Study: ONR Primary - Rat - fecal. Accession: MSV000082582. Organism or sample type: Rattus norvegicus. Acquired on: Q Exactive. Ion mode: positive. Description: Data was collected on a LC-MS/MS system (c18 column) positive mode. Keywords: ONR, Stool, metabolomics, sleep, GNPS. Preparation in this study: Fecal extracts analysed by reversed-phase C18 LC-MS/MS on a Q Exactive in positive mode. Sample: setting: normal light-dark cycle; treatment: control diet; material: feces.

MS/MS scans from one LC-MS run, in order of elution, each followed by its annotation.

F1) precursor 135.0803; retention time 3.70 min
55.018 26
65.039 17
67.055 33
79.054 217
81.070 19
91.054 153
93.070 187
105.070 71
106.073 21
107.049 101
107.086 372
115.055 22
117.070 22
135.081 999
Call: The ion is C9H11O+.
Peaks:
  135.081 C9H11O+ precursor
  117.070 C9H9+
  107.086 C8H11+
  107.049 C7H7O+
  105.070 C8H9+
  93.070 C7H9+
  91.054 C7H7+
  81.070 C6H9+
  79.054 C6H7+
  67.055 C5H7+
  65.039 C5H5+
  55.018 C3H3O+

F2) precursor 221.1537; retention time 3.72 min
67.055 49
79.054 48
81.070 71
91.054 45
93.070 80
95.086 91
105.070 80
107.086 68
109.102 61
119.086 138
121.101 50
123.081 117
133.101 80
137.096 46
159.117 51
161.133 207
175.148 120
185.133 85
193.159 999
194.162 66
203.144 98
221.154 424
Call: The ion is C14H21O2+.
Peaks:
  221.154 C14H21O2+ precursor
  203.144 C14H19O+
  193.159 C13H21O+
  185.133 C14H17+
  175.148 C13H19+
  161.133 C12H17+
  159.117 C12H15+
  137.096 C9H13O+
  133.101 C10H13+
  123.081 C8H11O+
  121.101 C9H13+
  119.086 C9H11+
  109.102 C8H13+
  107.086 C8H11+
  105.070 C8H9+
  95.086 C7H11+
  93.070 C7H9+
  91.054 C7H7+
  81.070 C6H9+
  79.054 C6H7+
  67.055 C5H7+

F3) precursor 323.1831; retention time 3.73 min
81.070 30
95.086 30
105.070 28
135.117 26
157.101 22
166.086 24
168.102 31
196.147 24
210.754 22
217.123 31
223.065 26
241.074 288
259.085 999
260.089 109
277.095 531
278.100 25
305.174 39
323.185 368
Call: Not annotated.

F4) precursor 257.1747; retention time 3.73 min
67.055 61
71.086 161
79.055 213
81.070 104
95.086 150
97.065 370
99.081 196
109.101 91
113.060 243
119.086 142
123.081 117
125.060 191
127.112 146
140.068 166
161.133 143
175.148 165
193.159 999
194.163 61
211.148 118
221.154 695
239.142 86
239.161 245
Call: The ion is C14H25O4+.
Peaks:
  221.154 C14H21O2+
  193.159 C13H21O+
  175.148 C13H19+
  161.133 C12H17+
  127.112 C8H15O+
  125.060 C7H9O2+
  123.081 C8H11O+
  119.086 C9H11+
  113.060 C6H9O2+
  109.101 C8H13+
  99.081 C6H11O+
  97.065 C6H9O+
  95.086 C7H11+
  81.070 C6H9+
  79.055 C6H7+
  71.086 C5H11+
  67.055 C5H7+

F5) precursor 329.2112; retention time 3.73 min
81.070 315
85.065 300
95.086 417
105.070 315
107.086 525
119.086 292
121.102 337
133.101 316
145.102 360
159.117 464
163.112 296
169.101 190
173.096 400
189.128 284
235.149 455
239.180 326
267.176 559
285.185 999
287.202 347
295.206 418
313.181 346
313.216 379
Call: The ion is C21H29O3+. This ion alone may not settle the call.
Peaks:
  313.181 C20H25O3+
  287.202 C19H27O2+
  285.185 C19H25O2+
  239.180 C18H23+
  235.149 C18H19+
  189.128 C13H17O+
  173.096 C12H13O+
  169.101 C13H13+
  163.112 C11H15O+
  159.117 C12H15+
  145.102 C11H13+
  133.101 C10H13+
  121.102 C9H13+
  119.086 C9H11+
  107.086 C8H11+
  105.070 C8H9+
  95.086 C7H11+
  85.065 C5H9O+
  81.070 C6H9+

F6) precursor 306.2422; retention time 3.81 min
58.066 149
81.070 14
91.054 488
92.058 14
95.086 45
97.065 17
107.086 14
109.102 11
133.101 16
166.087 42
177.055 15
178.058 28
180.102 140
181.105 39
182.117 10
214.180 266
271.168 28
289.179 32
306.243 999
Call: Likely formula C19H32NO2 ([M]+, ion C19H32NO2+). Class: Benzene and substituted derivatives.
Peaks:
  306.243 C19H32NO2+ precursor
  214.180 C12H24NO2+
  180.102 C10H14NO2+
  166.087 C9H12NO2+
  95.086 C7H11+
  91.054 C7H7+
  58.066 C3H8N+
Chance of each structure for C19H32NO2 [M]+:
  C[N+](C)(CCCCCCCCCC(=O)O)Cc1ccccc1 (in silico), p=0.21
  none of these, p=0.79

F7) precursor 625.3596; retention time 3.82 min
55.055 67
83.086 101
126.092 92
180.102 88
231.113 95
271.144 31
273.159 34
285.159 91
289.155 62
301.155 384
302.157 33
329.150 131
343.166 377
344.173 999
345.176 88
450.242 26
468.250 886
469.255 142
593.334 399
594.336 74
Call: Likely formula C34H48N4O7 ([M+H]+, ion C34H49N4O7+). Class: Tetrapyrroles and derivatives.
Peaks:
  593.334 C33H45N4O6+
  468.250 C26H34N3O5+
  344.173 C19H24N2O4+•
  343.166 C19H23N2O4+
  329.150 C18H21N2O4+
  301.155 C17H21N2O3+
  289.155 C16H21N2O3+
  285.159 C17H21N2O2+
  231.113 C13H15N2O2+
  180.102 C10H14NO2+
  126.092 C7H12NO+
  83.086 C6H11+
  55.055 C4H7+

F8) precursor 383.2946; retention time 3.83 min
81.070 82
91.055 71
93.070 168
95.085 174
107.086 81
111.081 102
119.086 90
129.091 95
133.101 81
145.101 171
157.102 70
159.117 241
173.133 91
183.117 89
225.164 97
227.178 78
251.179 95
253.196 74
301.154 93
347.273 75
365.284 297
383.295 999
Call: The ion is C26H39O2+. Class: Steroids and steroid derivatives.
Peaks:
  383.295 C26H39O2+ precursor
  365.284 C26H37O+
  347.273 C26H35+
  253.196 C19H25+
  251.179 C19H23+
  225.164 C17H21+
  183.117 C14H15+
  173.133 C13H17+
  159.117 C12H15+
  157.102 C12H13+
  145.101 C11H13+
  133.101 C10H13+
  129.091 C7H13O2+
  119.086 C9H11+
  111.081 C7H11O+
  107.086 C8H11+
  95.085 C7H11+
  93.070 C7H9+
  91.055 C7H7+
  81.070 C6H9+

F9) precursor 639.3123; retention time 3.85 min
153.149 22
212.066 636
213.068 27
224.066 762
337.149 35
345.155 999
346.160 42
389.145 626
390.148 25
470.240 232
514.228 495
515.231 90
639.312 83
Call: Unknown.

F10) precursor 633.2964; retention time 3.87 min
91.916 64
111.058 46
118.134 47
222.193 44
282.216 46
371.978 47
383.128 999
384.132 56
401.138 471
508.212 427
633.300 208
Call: No confident match or formula.

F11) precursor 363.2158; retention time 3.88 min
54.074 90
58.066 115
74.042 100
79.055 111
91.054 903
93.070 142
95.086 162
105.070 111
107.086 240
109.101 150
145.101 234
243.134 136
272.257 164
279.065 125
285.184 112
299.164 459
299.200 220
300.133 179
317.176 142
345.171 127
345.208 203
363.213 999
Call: No annotation.

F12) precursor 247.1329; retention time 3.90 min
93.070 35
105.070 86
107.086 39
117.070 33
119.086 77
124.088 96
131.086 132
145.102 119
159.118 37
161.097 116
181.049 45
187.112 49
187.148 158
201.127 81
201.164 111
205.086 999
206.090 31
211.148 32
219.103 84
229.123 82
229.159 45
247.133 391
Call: The ion is C15H19O3+.
Peaks:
  247.133 C15H19O3+ precursor
  229.123 C15H17O2+
  205.086 C12H13O3+
  201.127 C14H17O+
  187.112 C13H15O+
  161.097 C11H13O+
  145.102 C11H13+
  131.086 C10H11+
  119.086 C9H11+
  105.070 C8H9+

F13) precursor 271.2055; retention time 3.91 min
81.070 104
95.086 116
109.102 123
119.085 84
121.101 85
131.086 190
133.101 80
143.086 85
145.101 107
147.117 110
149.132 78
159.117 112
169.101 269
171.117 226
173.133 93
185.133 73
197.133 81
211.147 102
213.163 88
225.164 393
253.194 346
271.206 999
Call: The ion is C19H27O+.
Peaks:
  271.206 C19H27O+ precursor
  253.194 C19H25+
  225.164 C17H21+
  213.163 C16H21+
  197.133 C15H17+
  185.133 C14H17+
  173.133 C13H17+
  171.117 C13H15+
  169.101 C13H13+
  159.117 C12H15+
  149.132 C11H17+
  147.117 C11H15+
  145.101 C11H13+
  143.086 C11H11+
  133.101 C10H13+
  131.086 C10H11+
  121.101 C9H13+
  119.085 C9H11+
  109.102 C8H13+
  95.086 C7H11+
  81.070 C6H9+

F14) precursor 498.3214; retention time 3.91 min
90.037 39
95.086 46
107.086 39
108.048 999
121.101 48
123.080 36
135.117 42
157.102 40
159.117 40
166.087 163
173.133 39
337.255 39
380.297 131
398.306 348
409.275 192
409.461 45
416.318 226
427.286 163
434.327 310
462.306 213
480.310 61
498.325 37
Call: Unknown.

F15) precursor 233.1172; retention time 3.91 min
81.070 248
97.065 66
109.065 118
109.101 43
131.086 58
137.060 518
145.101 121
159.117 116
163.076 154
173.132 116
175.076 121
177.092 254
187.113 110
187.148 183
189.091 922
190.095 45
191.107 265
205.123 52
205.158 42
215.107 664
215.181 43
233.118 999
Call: The ion is C14H17O3+.
Peaks:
  233.118 C14H17O3+ precursor
  215.107 C14H15O2+
  205.123 C13H17O2+
  191.107 C12H15O2+
  189.091 C12H13O2+
  187.113 C13H15O+
  177.092 C11H13O2+
  175.076 C11H11O2+
  163.076 C10H11O2+
  159.117 C12H15+
  145.101 C11H13+
  137.060 C8H9O2+
  131.086 C10H11+
  109.101 C8H13+
  109.065 C7H9O+
  97.065 C6H9O+
  81.070 C6H9+

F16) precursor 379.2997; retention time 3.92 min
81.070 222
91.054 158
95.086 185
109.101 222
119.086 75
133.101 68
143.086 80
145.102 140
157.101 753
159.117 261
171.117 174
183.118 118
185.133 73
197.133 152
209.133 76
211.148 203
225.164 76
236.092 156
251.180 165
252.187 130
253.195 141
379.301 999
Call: The ion is C27H39O+.
Peaks:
  379.301 C27H39O+ precursor
  253.195 C19H25+
  252.187 C19H24+•
  251.180 C19H23+
  225.164 C17H21+
  211.148 C16H19+
  209.133 C16H17+
  197.133 C15H17+
  185.133 C14H17+
  183.118 C14H15+
  171.117 C13H15+
  159.117 C12H15+
  157.101 C12H13+
  145.102 C11H13+
  143.086 C11H11+
  133.101 C10H13+
  119.086 C9H11+
  109.101 C8H13+
  95.086 C7H11+
  91.054 C7H7+
  81.070 C6H9+

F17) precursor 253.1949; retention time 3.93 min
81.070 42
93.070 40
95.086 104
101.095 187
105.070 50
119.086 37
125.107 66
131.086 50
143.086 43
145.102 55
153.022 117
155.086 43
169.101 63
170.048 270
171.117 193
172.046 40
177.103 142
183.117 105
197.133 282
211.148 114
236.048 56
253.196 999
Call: The ion is C19H25+.
Peaks:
  253.196 C19H25+ precursor
  211.148 C16H19+
  197.133 C15H17+
  183.117 C14H15+
  171.117 C13H15+
  169.101 C13H13+
  155.086 C12H11+
  145.102 C11H13+
  143.086 C11H11+
  131.086 C10H11+
  119.086 C9H11+
  105.070 C8H9+
  95.086 C7H11+
  93.070 C7H9+
  81.070 C6H9+
Chance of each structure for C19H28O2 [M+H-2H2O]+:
  Dehydroepiandrosterone, CC12CCC3C(CC=C4CC(O)CCC43C)C1CCC2=O, p=0.24
  C=CC1(C)C=C2CCC3C(=C)C(O)CCC3(C)C2CC1O, p=0.05
  C=CC1(CO)C=C2C(O)CC3C(=C)CCCC3(C)C2CC1, p=0.05
  none of these, p=0.66

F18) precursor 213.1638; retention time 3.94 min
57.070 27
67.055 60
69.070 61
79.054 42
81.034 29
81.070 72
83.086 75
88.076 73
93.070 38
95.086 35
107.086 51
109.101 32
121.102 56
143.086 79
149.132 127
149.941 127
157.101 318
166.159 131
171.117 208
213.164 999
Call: The ion is C16H21+.
Peaks:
  213.164 C16H21+ precursor
  171.117 C13H15+
  157.101 C12H13+
  149.132 C11H17+
  143.086 C11H11+
  121.102 C9H13+
  109.101 C8H13+
  107.086 C8H11+
  95.086 C7H11+
  93.070 C7H9+
  83.086 C6H11+
  81.070 C6H9+
  79.054 C6H7+
  69.070 C5H9+
  67.055 C5H7+
  57.070 C4H9+

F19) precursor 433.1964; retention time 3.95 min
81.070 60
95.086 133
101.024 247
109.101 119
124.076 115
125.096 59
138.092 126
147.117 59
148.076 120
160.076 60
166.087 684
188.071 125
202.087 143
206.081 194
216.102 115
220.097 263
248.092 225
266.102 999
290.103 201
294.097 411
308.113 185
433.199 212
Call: The ion is C22H29N2O7+.
Peaks:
  433.199 C22H29N2O7+ precursor
  308.113 C15H18NO6+
  294.097 C14H16NO6+
  290.103 C15H16NO5+
  266.102 C13H16NO5+
  248.092 C13H14NO4+
  220.097 C12H14NO3+
  216.102 C13H14NO2+
  206.081 C11H12NO3+
  202.087 C12H12NO2+
  188.071 C11H10NO2+
  166.087 C9H12NO2+
  160.076 C10H10NO+
  148.076 C9H10NO+
  147.117 C11H15+
  138.092 C8H12NO+
  125.096 C8H13O+
  124.076 C7H10NO+
  109.101 C8H13+
  101.024 C4H5O3+
  95.086 C7H11+
  81.070 C6H9+

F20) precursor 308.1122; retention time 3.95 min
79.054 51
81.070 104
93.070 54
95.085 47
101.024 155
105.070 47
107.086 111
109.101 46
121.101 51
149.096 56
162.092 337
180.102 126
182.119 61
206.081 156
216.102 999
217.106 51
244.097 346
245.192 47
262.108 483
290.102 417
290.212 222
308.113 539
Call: The ion is C15H18NO6+.
Peaks:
  308.113 C15H18NO6+ precursor
  290.102 C15H16NO5+
  262.108 C14H16NO4+
  244.097 C14H14NO3+
  216.102 C13H14NO2+
  206.081 C11H12NO3+
  180.102 C10H14NO2+
  162.092 C10H12NO+
  149.096 C10H13O+
  121.101 C9H13+
  109.101 C8H13+
  107.086 C8H11+
  105.070 C8H9+
  101.024 C4H5O3+
  95.085 C7H11+
  93.070 C7H9+
  81.070 C6H9+
  79.054 C6H7+
